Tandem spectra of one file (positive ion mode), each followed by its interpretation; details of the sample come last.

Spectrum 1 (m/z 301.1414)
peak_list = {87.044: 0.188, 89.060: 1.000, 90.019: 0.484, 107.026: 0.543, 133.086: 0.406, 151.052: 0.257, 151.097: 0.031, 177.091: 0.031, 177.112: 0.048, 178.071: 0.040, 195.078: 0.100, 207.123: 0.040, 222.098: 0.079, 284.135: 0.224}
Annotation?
Ion C12H26ClO6+, likely [M+H]+ of C12H25ClO6; structure open. Class: Organooxygen compounds. Estimated probability 0.92. Elutes at 259 s.
Possible structures for C12H25ClO6 [M+H]+ (probability): 48% OCCOCCOCCOCCOCCOCCCl; 52% other
Peak assignments: 207.123 = C9H19O5+ (loss of C3H7ClO); 195.078 = C8H16ClO3+; 177.112 = C8H17O4+; 151.052 = C6H12ClO2+; 133.086 = C6H13O3+; 107.026 = C4H8ClO+; 89.060 = C4H9O2+; 87.044 = C4H7O2+

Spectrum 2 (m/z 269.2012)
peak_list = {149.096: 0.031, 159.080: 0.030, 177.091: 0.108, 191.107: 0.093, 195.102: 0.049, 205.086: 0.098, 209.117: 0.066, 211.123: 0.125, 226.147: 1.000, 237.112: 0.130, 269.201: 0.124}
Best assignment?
Ion C18H25N2+, likely [M+H]+ of C18H24N2; structure open. Estimated probability 0.98. Elutes at 376 s.
Possible structures for C18H24N2 [M+H]+ (probability): 47% N-propan-2-yl-4-[4-(propan-2-ylamino)phenyl]aniline, CC(C)Nc1ccc(-c2ccc(NC(C)C)cc2)cc1; 7% 1-N-phenyl-4-N,4-N-di(propan-2-yl)benzene-1,4-diamine, CC(C)N(c1ccc(Nc2ccccc2)cc1)C(C)C; 3% 4-N-phenyl-1-N,4-N-di(propan-2-yl)benzene-1,4-diamine, CC(C)Nc1ccc(N(c2ccccc2)C(C)C)cc1; 43% other
Peak assignments: 269.201 = C18H25N2+ precursor; 226.147 = C15H18N2+•; 211.123 = C14H15N2+ (loss of C4H10)

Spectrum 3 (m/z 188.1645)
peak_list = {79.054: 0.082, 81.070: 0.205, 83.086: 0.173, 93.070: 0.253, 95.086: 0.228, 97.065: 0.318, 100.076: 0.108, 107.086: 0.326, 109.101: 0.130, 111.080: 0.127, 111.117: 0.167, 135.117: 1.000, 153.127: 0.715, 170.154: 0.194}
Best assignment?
Ion formula C10H22NO2+; adduct and structure open. Estimated probability 1.00. Elutes at 295 s.
Peak assignments: 170.154 = C10H20NO+ (loss of H2O); 153.127 = C10H17O+ (loss of H2O + NH3); 135.117 = C10H15+ (loss of 2 H2O + NH3); 111.117 = C8H15+ (loss of C2H7NO2); 111.080 = C7H11O+ (loss of C3H11NO); 109.101 = C8H13+ (loss of C2H9NO2); 107.086 = C8H11+ (loss of C2H11NO2); 100.076 = C5H10NO+ (loss of C5H12O); 97.065 = C6H9O+ (loss of C4H13NO); 95.086 = C7H11+ (loss of C3H11NO2); 93.070 = C7H9+ (loss of C3H13NO2); 83.086 = C6H11+; 81.070 = C6H9+; 79.054 = C6H7+

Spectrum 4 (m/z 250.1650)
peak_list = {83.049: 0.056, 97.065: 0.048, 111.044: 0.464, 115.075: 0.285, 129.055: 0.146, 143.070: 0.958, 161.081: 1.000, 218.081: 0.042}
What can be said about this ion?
Ion C11H24NO5+, likely [M+NH4]+ of C11H20O5; structure open. Estimated probability 0.99. Elutes at 335 s.
Possible structures for C11H20O5 [M+NH4]+ (probability): 11% 7-(4-hydroxybutoxy)-7-oxoheptanoic acid, O=C(O)CCCCCC(=O)OCCCCO; 8% 6-O-(4-hydroxybutyl) 1-O-methyl hexanedioate, COC(=O)CCCCC(=O)OCCCCO; 81% other
Peak assignments: 161.081 = C7H13O4+ (loss of C4H11NO); 129.055 = C6H9O3+; 115.075 = C6H11O2+; 111.044 = C6H7O2+; 97.065 = C6H9O+; 83.049 = C5H7O+

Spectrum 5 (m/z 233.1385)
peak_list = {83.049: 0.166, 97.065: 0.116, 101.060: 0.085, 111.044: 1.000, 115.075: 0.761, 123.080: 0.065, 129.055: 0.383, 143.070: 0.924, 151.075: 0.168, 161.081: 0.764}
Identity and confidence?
Ion C11H21O5+, likely [M+H]+ of C11H20O5; structure open. Estimated probability 0.99. Elutes at 333 s.
Possible structures for C11H20O5 [M+H]+ (probability): 15% 6-O-(4-hydroxybutyl) 1-O-methyl hexanedioate, COC(=O)CCCCC(=O)OCCCCO; 9% 7-(4-hydroxybutoxy)-7-oxoheptanoic acid, O=C(O)CCCCCC(=O)OCCCCO; 4% 7-(3-hydroxybutoxy)-7-oxoheptanoic acid, CC(O)CCOC(=O)CCCCCC(=O)O; 72% other
Peak assignments: 161.081 = C7H13O4+ (loss of C4H8O); 151.075 = C9H11O2+ (loss of C2H10O3); 143.070 = C7H11O3+ (loss of C4H10O2); 129.055 = C6H9O3+; 123.080 = C8H11O+; 115.075 = C6H11O2+; 111.044 = C6H7O2+; 101.060 = C5H9O2+; 97.065 = C6H9O+; 83.049 = C5H7O+

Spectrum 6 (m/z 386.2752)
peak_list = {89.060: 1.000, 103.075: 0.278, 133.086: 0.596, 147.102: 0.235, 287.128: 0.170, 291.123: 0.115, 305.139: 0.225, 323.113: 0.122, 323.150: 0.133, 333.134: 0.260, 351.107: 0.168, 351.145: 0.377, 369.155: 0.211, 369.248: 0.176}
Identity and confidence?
Ion C17H40NO8+, likely [M+NH4]+ of C17H36O8; structure open. Class: Organooxygen compounds. Estimated probability 0.96. Elutes at 276 s.
Peak assignments: 369.248 = C17H37O8+ (loss of NH3); 147.102 = C7H15O3+; 133.086 = C6H13O3+; 103.075 = C5H11O2+; 89.060 = C4H9O2+

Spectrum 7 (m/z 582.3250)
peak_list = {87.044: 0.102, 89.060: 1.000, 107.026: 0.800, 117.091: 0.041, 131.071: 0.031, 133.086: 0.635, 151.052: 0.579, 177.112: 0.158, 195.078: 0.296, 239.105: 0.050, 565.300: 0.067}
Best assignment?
Ion C24H53ClNO12+, likely [M+NH4]+ of C24H49ClO12; structure open. Estimated probability 0.95. Elutes at 335 s.
Possible structures for C24H49ClO12 [M+NH4]+ (probability): 47% OCCOCCOCCOCCOCCOCCOCCOCCOCCOCCOCCOCCCl; 53% other
Peak assignments: 565.300 = C24H50ClO12+ (loss of NH3); 239.105 = C10H20ClO4+; 195.078 = C8H16ClO3+; 177.112 = C8H17O4+; 151.052 = C6H12ClO2+; 133.086 = C6H13O3+; 117.091 = C6H13O2+; 107.026 = C4H8ClO+; 89.060 = C4H9O2+; 87.044 = C4H7O2+

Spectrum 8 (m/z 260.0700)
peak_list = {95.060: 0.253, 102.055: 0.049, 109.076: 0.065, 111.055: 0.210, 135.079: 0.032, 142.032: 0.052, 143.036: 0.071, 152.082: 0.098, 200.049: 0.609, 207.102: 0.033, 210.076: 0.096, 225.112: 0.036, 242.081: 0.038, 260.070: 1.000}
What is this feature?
Ion C9H14N3O4S+, likely [M+H]+ of C9H13N3O4S; structure open. Class: Carboxylic acids and derivatives. Estimated probability 0.93. Elutes at 204 s.
Peak assignments: 260.070 = C9H14N3O4S+ precursor; 200.049 = C7H10N3O2S+ (loss of C2H4O2); 152.082 = C7H10N3O+; 143.036 = C9H5NO+•; 142.032 = C6H8NOS+; 111.055 = C5H7N2O+; 109.076 = C6H9N2+; 102.055 = C4H8NO2+; 95.060 = C5H7N2+

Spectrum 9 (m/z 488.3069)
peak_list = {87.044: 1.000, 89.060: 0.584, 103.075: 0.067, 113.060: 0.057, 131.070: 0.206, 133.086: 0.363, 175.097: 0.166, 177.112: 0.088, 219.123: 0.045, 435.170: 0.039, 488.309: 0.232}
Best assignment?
Ion C21H46NO11+, likely [M+NH4]+ of C21H42O11; structure open. Estimated probability 0.95. Elutes at 291 s.
Possible structures (probability): 11% OCCOCCOCCOCCOCCOCCOCCOCCOCCOCC1CO1 as [M+NH4]+; 9% COCCOCCOCCOCCOCCOCCOCCOCCOCCC(=O)OC as [M+NH4]+; 5% NCOCCOCCOCCOCCOCCOCCOCCOCCOCCOCCO as [M+H]+; 75% other
Peak assignments: 488.309 = C21H46NO11+ precursor; 219.123 = C10H19O5+; 177.112 = C8H17O4+; 175.097 = C8H15O4+; 133.086 = C6H13O3+; 131.070 = C6H11O3+; 113.060 = C6H9O2+; 103.075 = C5H11O2+; 89.060 = C4H9O2+; 87.044 = C4H7O2+

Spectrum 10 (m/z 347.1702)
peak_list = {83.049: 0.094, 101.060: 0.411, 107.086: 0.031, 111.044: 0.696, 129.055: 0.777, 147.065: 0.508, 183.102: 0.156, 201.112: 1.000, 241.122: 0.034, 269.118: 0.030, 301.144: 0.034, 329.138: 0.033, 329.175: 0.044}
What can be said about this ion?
Ion C16H27O8+, likely [M+H]+ of C16H26O8; structure open. Estimated probability 0.91. Elutes at 386 s.
Possible structures for C16H26O8 [M+H]+ (probability): 46% 6-[4-(5-carboxypentanoyloxy)butoxy]-6-oxohexanoic acid, O=C(O)CCCCC(=O)OCCCCOC(=O)CCCCC(=O)O; 15% 6-[3-(5-carboxypentanoyloxy)butoxy]-6-oxohexanoic acid, CC(CCOC(=O)CCCCC(=O)O)OC(=O)CCCCC(=O)O; 5% CC(COC(=O)CCCCC(=O)O)COC(=O)CCCCC(=O)O; 34% other
Peak assignments: 201.112 = C10H17O4+; 183.102 = C10H15O3+; 147.065 = C6H11O4+; 129.055 = C6H9O3+; 111.044 = C6H7O2+; 101.060 = C5H9O2+; 83.049 = C5H7O+

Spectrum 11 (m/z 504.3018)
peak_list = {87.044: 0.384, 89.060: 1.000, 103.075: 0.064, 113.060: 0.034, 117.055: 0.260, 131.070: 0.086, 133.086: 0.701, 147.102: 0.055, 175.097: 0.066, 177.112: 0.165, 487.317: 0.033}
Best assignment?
Ion C21H46NO12+, likely [M+NH4]+ of C21H42O12; structure open. Estimated probability 0.94. Elutes at 280 s.
Possible structures for C21H42O12 [M+NH4]+ (probability): 14% O=C(O)CCOCCOCCOCCOCCOCCOCCOCCOCCOCCO; 7% COC(=O)COCCOCCOCCOCCOCCOCCOCCOCCOCCO; 79% other
Peak assignments: 177.112 = C8H17O4+; 175.097 = C8H15O4+; 147.102 = C7H15O3+; 133.086 = C6H13O3+; 131.070 = C6H11O3+; 117.055 = C5H9O3+; 103.075 = C5H11O2+; 89.060 = C4H9O2+; 87.044 = C4H7O2+

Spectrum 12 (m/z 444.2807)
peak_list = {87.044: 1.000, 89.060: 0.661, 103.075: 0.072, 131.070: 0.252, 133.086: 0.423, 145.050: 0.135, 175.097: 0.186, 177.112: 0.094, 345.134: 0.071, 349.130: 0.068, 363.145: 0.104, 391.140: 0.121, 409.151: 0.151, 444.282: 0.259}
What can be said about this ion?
Ion C19H42NO10+, likely [M+NH4]+ of C19H38O10; structure open. Estimated probability 0.97. Elutes at 277 s.
Peak assignments: 444.282 = C19H42NO10+ precursor; 177.112 = C8H17O4+; 175.097 = C8H15O4+; 145.050 = C6H9O4+; 133.086 = C6H13O3+; 131.070 = C6H11O3+; 103.075 = C5H11O2+; 89.060 = C4H9O2+; 87.044 = C4H7O2+

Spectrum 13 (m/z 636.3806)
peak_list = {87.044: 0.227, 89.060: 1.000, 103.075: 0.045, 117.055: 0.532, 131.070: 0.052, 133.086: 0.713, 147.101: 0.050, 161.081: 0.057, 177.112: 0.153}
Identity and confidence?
Ion C27H58NO15+, likely [M+NH4]+ of C27H54O15; structure open. Estimated probability 0.96. Elutes at 306 s.
Possible structures for C27H54O15 [M+NH4]+ (probability): 13% O=C(O)CCOCCOCCOCCOCCOCCOCCOCCOCCOCCOCCOCCOCCO; 13% COC(=O)COCCOCCOCCOCCOCCOCCOCCOCCOCCOCCOCCOCCO; 74% other
Peak assignments: 177.112 = C8H17O4+; 161.081 = C7H13O4+; 147.101 = C7H15O3+; 133.086 = C6H13O3+; 131.070 = C6H11O3+; 117.055 = C5H9O3+; 103.075 = C5H11O2+; 89.060 = C4H9O2+; 87.044 = C4H7O2+

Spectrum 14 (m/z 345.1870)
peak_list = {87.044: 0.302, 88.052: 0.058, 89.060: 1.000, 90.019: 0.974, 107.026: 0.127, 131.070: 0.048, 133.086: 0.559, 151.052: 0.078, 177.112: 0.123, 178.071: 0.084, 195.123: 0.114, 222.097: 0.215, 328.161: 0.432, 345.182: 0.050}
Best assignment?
Ion C12H29N2O9+, likely [M+NH4]+ of C12H25NO9; structure open. Estimated probability 0.96. Elutes at 280 s.
Possible structures for C12H25NO9 [M+NH4]+ (probability): 12% O=[N+]([O-])OCCOCCOCCOCCOCCOCCO (in silico); 88% other
Peak assignments: 328.161 = C12H26NO9+ (loss of NH3); 195.123 = C8H19O5+; 178.071 = C6H12NO5+; 177.112 = C8H17O4+; 133.086 = C6H13O3+; 131.070 = C6H11O3+; 90.019 = C2H4NO3+; 89.060 = C4H9O2+; 87.044 = C4H7O2+

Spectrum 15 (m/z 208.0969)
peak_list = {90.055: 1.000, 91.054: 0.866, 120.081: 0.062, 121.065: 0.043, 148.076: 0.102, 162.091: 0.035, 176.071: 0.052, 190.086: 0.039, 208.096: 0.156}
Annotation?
Ion C11H14NO3+, likely [M+H]+ of C11H13NO3; structure open. Estimated probability 0.94. Elutes at 291 s.
Possible structures for C11H13NO3 [M+H]+ (probability): 20% phenylacetylalanine, CC(NC(=O)Cc1ccccc1)C(=O)O; 80% other
Peak assignments: 208.096 = C11H14NO3+ precursor; 176.071 = C10H10NO2+ (loss of CH4O); 148.076 = C9H10NO+ (loss of C2H4O2); 121.065 = C8H9O+ (loss of C3H5NO2); 120.081 = C8H10N+ (loss of C3H4O3); 91.054 = C7H7+; 90.055 = C3H8NO2+

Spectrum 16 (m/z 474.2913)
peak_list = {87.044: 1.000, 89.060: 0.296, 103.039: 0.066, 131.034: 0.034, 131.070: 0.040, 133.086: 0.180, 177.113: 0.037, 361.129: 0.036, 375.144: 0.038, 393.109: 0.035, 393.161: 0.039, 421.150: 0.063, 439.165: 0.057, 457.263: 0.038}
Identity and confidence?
Ion C20H44NO11+, likely [M+NH4]+ of C20H40O11; structure open. Estimated probability 0.94. Elutes at 279 s.
Possible structures for C20H40O11 [M+NH4]+ (probability): 23% CC(=O)OCCOCCOCCOCCOCCOCCOCCOCCOCCO (in silico); 77% other
Peak assignments: 133.086 = C6H13O3+; 131.070 = C6H11O3+; 103.039 = C4H7O3+; 89.060 = C4H9O2+; 87.044 = C4H7O2+

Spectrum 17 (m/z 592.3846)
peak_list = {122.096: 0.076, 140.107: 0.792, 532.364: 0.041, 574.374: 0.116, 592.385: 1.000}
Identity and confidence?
Ion formula C33H54NO8+; adduct and structure open. Estimated probability 0.91. Elutes at 395 s.
Peak assignments: 592.385 = C33H54NO8+ precursor; 574.374 = C33H52NO7+ (loss of H2O); 532.364 = C31H50NO6+ (loss of C2H4O2); 140.107 = C8H14NO+; 122.096 = C8H12N+

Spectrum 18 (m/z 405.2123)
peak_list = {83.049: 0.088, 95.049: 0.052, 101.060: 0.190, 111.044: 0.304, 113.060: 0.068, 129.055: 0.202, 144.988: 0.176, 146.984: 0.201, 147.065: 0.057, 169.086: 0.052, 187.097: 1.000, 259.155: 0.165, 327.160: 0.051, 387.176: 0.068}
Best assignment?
Ion C19H33O9+, likely [M+H]+ of C19H32O9; structure open. Estimated probability 0.92. Elutes at 414 s.
Peak assignments: 259.155 = C13H23O5+; 187.097 = C9H15O4+; 169.086 = C9H13O3+; 147.065 = C6H11O4+; 129.055 = C6H9O3+; 113.060 = C6H9O2+; 111.044 = C6H7O2+; 101.060 = C5H9O2+; 95.049 = C6H7O+; 83.049 = C5H7O+

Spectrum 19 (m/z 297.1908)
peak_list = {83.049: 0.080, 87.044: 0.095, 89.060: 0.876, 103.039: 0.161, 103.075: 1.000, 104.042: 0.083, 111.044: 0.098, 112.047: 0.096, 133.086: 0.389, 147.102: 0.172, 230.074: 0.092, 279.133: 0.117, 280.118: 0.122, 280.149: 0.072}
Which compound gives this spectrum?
Ion C13H29O7+, likely [M+H]+ of C13H28O7; structure open. Estimated probability 0.97. Elutes at 205 s.
Possible structures for C13H28O7 [M+H]+ (probability): 46% hexaethylene glycol monomethyl ether, COCCOCCOCCOCCOCCOCCO; 54% other
Peak assignments: 147.102 = C7H15O3+; 133.086 = C6H13O3+; 111.044 = C6H7O2+; 103.075 = C5H11O2+; 103.039 = C4H7O3+; 89.060 = C4H9O2+; 87.044 = C4H7O2+; 83.049 = C5H7O+

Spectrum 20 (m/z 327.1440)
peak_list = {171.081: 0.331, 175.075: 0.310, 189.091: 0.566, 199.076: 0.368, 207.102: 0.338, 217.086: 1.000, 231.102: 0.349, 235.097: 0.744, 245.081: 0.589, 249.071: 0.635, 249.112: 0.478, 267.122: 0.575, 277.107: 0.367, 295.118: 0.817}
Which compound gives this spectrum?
Ion formula C16H23O7+; adduct and structure open. Estimated probability 1.00. Elutes at 372 s.
Peak assignments: 295.118 = C15H19O6+ (loss of CH4O); 277.107 = C15H17O5+ (loss of CH6O2); 267.122 = C14H19O5+ (loss of C2H4O2); 249.112 = C14H17O4+ (loss of C2H6O3); 245.081 = C14H13O4+ (loss of C2H10O3); 235.097 = C13H15O4+ (loss of C3H8O3); 231.102 = C14H15O3+ (loss of C2H8O4); 217.086 = C13H13O3+; 207.102 = C12H15O3+; 199.076 = C13H11O2+; 189.091 = C12H13O2+; 175.075 = C11H11O2+; 171.081 = C12H11O+

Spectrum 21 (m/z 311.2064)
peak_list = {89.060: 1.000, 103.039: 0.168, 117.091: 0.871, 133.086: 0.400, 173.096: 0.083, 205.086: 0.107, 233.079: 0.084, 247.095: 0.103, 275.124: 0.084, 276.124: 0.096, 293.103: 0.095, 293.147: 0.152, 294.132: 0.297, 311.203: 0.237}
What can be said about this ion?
Ion C14H31O7+, likely [M+H]+ of C14H30O7; structure open. Estimated probability 0.97. Elutes at 249 s.
Possible structures for C14H30O7 [M+H]+ (probability): 23% CCOCCOCCOCCOCCOCCOCCO; 77% other
Peak assignments: 133.086 = C6H13O3+; 117.091 = C6H13O2+; 103.039 = C4H7O3+; 89.060 = C4H9O2+

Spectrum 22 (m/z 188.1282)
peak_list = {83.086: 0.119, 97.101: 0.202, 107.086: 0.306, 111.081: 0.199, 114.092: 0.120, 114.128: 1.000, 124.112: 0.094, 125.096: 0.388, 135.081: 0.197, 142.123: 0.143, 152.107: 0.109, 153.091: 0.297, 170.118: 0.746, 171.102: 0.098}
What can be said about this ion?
Ion C9H18NO3+, likely [M+H]+ of C9H17NO3; structure open. Estimated probability 0.94. Elutes at 240 s.
Possible structures for C9H17NO3 [M+H]+ (probability): 52% 9-amino-9-oxononanoic acid, NC(=O)CCCCCCCC(=O)O; 7% 8-amino-7-oxononanoic acid, CC(N)C(=O)CCCCCC(=O)O; 5% 8-amino-2-methyl-8-oxooctanoic acid, CC(CCCCCC(N)=O)C(=O)O; 36% other
Peak assignments: 171.102 = C9H15O3+ (loss of NH3); 170.118 = C9H16NO2+ (loss of H2O); 153.091 = C9H13O2+ (loss of H2O + NH3); 152.107 = C9H14NO+ (loss of 2 H2O); 142.123 = C8H16NO+ (loss of CH2O2); 135.081 = C9H11O+ (loss of 2 H2O + NH3); 125.096 = C8H13O+ (loss of CH5NO2); 124.112 = C8H14N+ (loss of CH2O2 + H2O); 114.128 = C7H16N+ (loss of C2H2O3); 114.092 = C6H12NO+ (loss of C3H6O2); 111.081 = C7H11O+ (loss of C2H7NO2); 107.086 = C8H11+ (loss of CH7NO3); 97.101 = C7H13+ (loss of C2H5NO3); 83.086 = C6H11+

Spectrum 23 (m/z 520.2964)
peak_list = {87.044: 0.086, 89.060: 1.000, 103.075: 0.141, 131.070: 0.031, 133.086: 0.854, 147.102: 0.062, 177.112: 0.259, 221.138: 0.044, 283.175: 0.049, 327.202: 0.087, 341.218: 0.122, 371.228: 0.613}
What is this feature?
Ion C21H46NO13+, likely [M+NH4]+ of C21H42O13; structure open. Estimated probability 0.90. Elutes at 212 s.
Possible structures for C21H42O13 [M+NH4]+ (probability): 10% OCCOCCOCCOCCOCCOCCOCCOCCOC1OCC(O)C(O)C1O (in silico); 5% OCCOCCOCCOCCOCCOCCOCCOCCOC1OC(CO)C(O)C1O (in silico); 85% other
Peak assignments: 371.228 = C16H35O9+; 341.218 = C15H33O8+; 327.202 = C14H31O8+; 283.175 = C12H27O7+; 221.138 = C10H21O5+; 177.112 = C8H17O4+; 147.102 = C7H15O3+; 133.086 = C6H13O3+; 103.075 = C5H11O2+; 89.060 = C4H9O2+; 87.044 = C4H7O2+

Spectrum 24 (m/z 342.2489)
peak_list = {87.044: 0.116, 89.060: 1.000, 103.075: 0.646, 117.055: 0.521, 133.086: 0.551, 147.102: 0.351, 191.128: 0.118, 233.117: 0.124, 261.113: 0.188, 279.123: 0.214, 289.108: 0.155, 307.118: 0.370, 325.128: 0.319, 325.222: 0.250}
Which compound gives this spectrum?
Ion C15H36NO7+, likely [M+NH4]+ of C15H32O7; structure open. Estimated probability 0.97. Elutes at 264 s.
Peak assignments: 325.222 = C15H33O7+ (loss of NH3); 147.102 = C7H15O3+; 133.086 = C6H13O3+; 117.055 = C5H9O3+; 103.075 = C5H11O2+; 89.060 = C4H9O2+; 87.044 = C4H7O2+

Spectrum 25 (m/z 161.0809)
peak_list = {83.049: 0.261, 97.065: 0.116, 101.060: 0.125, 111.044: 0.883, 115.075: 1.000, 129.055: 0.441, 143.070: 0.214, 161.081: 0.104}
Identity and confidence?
Ion formula C7H13O4+; adduct and structure open. Estimated probability 1.00. Elutes at 335 s.
Peak assignments: 161.081 = C7H13O4+ precursor; 143.070 = C7H11O3+ (loss of H2O); 129.055 = C6H9O3+ (loss of CH4O); 115.075 = C6H11O2+ (loss of CH2O2); 111.044 = C6H7O2+ (loss of CH6O2); 101.060 = C5H9O2+ (loss of C2H4O2); 97.065 = C6H9O+ (loss of CH2O2 + H2O); 83.049 = C5H7O+ (loss of C2H6O3)

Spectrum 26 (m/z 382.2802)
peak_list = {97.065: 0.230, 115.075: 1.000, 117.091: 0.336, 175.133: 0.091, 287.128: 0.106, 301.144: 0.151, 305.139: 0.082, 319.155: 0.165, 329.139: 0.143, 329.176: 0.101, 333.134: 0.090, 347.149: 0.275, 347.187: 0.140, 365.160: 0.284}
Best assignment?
Ion C18H40NO7+, likely [M+NH4]+ of C18H36O7; structure open. Estimated probability 0.96. Elutes at 378 s.
Peak assignments: 175.133 = C9H19O3+; 117.091 = C6H13O2+; 115.075 = C6H11O2+; 97.065 = C6H9O+

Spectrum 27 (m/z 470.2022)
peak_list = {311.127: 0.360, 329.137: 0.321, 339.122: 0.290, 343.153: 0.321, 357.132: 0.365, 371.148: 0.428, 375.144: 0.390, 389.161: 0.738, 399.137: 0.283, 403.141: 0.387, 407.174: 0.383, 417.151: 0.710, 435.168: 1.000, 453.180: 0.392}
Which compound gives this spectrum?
No confident match or formula. Elutes at 314 s.

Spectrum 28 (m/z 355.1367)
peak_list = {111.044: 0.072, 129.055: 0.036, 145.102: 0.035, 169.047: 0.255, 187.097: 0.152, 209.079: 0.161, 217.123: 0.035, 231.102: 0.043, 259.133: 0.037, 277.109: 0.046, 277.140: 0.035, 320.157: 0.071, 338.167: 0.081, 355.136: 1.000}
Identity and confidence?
Ion C15H24NaO8+, likely [M+Na]+ of C15H24O8; structure open. Estimated probability 0.96. Elutes at 364 s.
Possible structures for C15H24O8 [M+Na]+ (probability): 33% 6-[2-(5-carboxypentanoyloxy)propoxy]-6-oxohexanoic acid, CC(COC(=O)CCCCC(=O)O)OC(=O)CCCCC(=O)O; 5% 6-[3-(5-carboxypentanoyloxy)propoxy]-6-oxohexanoic acid, O=C(O)CCCCC(=O)OCCCOC(=O)CCCCC(=O)O; 62% other
Peak assignments: 355.136 = C15H24NaO8+ precursor; 231.102 = C14H15O3+; 217.123 = C14H17O2+; 209.079 = C9H14NaO4+; 187.097 = C9H15O4+; 169.047 = C6H10NaO4+; 145.102 = C11H13+; 129.055 = C6H9O3+; 111.044 = C6H7O2+

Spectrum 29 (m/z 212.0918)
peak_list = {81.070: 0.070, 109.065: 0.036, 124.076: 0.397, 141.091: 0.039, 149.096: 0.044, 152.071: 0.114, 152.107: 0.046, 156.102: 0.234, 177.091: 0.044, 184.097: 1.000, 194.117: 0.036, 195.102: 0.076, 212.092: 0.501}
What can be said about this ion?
Ion formula C10H14NO4+; adduct and structure open. Estimated probability 0.99. Elutes at 282 s.
Peak assignments: 212.092 = C10H14NO4+ precursor; 184.097 = C9H14NO3+ (loss of CO); 156.102 = C8H14NO2+ (loss of C2O2); 152.071 = C8H10NO2+ (loss of C2H4O2); 124.076 = C7H10NO+ (loss of C3H4O3); 81.070 = C6H9+

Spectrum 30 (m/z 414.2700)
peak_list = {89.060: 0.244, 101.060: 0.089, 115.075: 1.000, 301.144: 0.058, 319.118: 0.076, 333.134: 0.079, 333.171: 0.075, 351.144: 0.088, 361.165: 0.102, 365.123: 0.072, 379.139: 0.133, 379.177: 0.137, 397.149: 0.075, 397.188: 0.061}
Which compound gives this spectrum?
Ion C18H40NO9+, likely [M+NH4]+ of C18H36O9; structure open. Estimated probability 0.94. Elutes at 344 s.
Peak assignments: 115.075 = C6H11O2+; 101.060 = C5H9O2+; 89.060 = C4H9O2+

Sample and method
Source given for the study: Ocean Environmental Samples
MS platform: Q Exactive
Sample metadata: method: Q Exactive LC-MS
Title: 220420 PlumesBlooms EnvMetabOrbi
Tags: Ocean
Accession: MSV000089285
